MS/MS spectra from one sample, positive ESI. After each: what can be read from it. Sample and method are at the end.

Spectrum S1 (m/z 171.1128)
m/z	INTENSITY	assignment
85.0613	12
86.0957	95	C5H12N+
87.0559	27	C3H7N2O+
97.0634	33	C6H9O+
98.0957	33	C6H12N+
114.0899	103	C6H12NO+
115.0495	32	C4H7N2O2+
115.1197	14
126.0909	114	C7H12NO+
127.0947	17
142.1060	68
143.1178	48	C7H15N2O+
150.0181	12
171.1126	1000	C8H15N2O2+ precursor
ID: Likely formula C8H14N2O2 ([M+H]+, ion C8H15N2O2+). Likely class: Carboxylic acids and derivatives. Confidence 0.95. tR 1.0 min.
Candidates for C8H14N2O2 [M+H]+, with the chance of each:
  19% 3-(2-methylpropyl)piperazine-2,5-dione, CC(C)CC1NC(=O)CNC1=O
  15% CCC(C)C1NC(=O)CNC1=O
  66% other

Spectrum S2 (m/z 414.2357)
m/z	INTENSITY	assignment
86.0966	36
130.0499	61	C5H8NO3+
143.1175	67	C7H15N2O+
147.0761	122	C5H11N2O3+
227.1007	31
244.1295	1000	C10H18N3O4+
245.1333	119
ID: Likely formula C18H31N5O6 ([M+H]+, ion C18H32N5O6+). Likely class: Polypeptides. Confidence 0.99. tR 0.9 min.
Candidates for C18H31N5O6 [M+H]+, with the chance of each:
  11% CCC(C)C(NC(=O)CN)C(=O)N1CCCC1C(=O)NC(CCC(N)=O)C(=O)O (in silico)
  5% CC(C)CC(NC(=O)CN)C(=O)N1CCCC1C(=O)NC(CCC(N)=O)C(=O)O (in silico)
  84% other

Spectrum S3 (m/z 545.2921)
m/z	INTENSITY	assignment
86.0960	69	C5H12N+
119.0814	219	C4H11N2O2+
202.1190	71	C8H16N3O3+
215.1391	1000	C10H19N2O3+
216.1431	83
230.1143	585
298.1757	94	C14H24N3O4+
316.1864	420	C14H26N3O5+
317.1879	75
331.1627	494	C13H23N4O6+
332.1626	127	C10H26N3O9+
527.2821	203	C23H39N6O8+
543.3149	78
545.2936	122	C23H41N6O9+ precursor
ID: Likely formula C23H40N6O9 ([M+H]+, ion C23H41N6O9+). Likely class: Carboxylic acids and derivatives. Confidence 0.97. tR 1.0 min.
Candidates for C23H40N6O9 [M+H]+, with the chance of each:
  22% CC(C)C(NC(=O)C1CCCN1C(=O)C(NC(=O)C(CCC(N)=O)NC(=O)C(N)C(C)O)C(C)O)C(=O)O (in silico)
  78% other

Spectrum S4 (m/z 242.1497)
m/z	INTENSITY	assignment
84.0435	455	C4H6NO+
84.0800	241	C5H10N+
86.0957	662	C5H12N+
110.0712	91	C5H8N3+
129.0630	93
147.0769	53	C5H11N2O3+
147.1120	57	C6H15N2O2+
156.0789	64
169.1305	52
197.1288	1000	C10H17N2O2+
198.1321	134
215.1436	75
225.1245	670	C11H17N2O3+
226.1280	131
ID: Likely formula C11H19N3O3 ([M+H]+, ion C11H20N3O3+). Likely class: Carboxylic acids and derivatives. Confidence 0.81. tR 1.0 min.
Candidates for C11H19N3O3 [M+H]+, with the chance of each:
  51% CC(C)CC1NC(=O)C(CCC(N)=O)NC1=O
  4% 3-(5-butan-2-yl-3,6-dioxopiperazin-2-yl)propanamide, CCC(C)C1NC(=O)C(CCC(N)=O)NC1=O (in silico)
  45% other

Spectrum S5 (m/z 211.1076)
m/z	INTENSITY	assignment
84.0812	496	C5H10N+
84.9602	319
85.0386	454	C3H5N2O+
86.0951	794	C5H12N+
91.0524	362	C7H7+
113.1068	447	C6H13N2+
141.0960	426
147.0911	546	C9H11N2+
154.0728	546
165.1003	326	C9H13N2O+
169.0984	737	C8H13N2O2+
171.1117	638
183.1497	482
211.1064	1000	C10H15N2O3+ precursor
ID: Tentative composition C10H15N2O3+. Possibly formed in the source. Confidence 0.80. tR 1.0 min.

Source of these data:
Source given for the study: Escherichia coli
Instrument: maXis 4G
Preparation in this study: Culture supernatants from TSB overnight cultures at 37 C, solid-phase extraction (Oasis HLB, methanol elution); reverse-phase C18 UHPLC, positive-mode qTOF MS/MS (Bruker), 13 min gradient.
Material: culture supernatant
Medium: tryptic soy broth
Extract: solid-phase extraction, methanol eluate
Dataset: AMG Bloom Attack
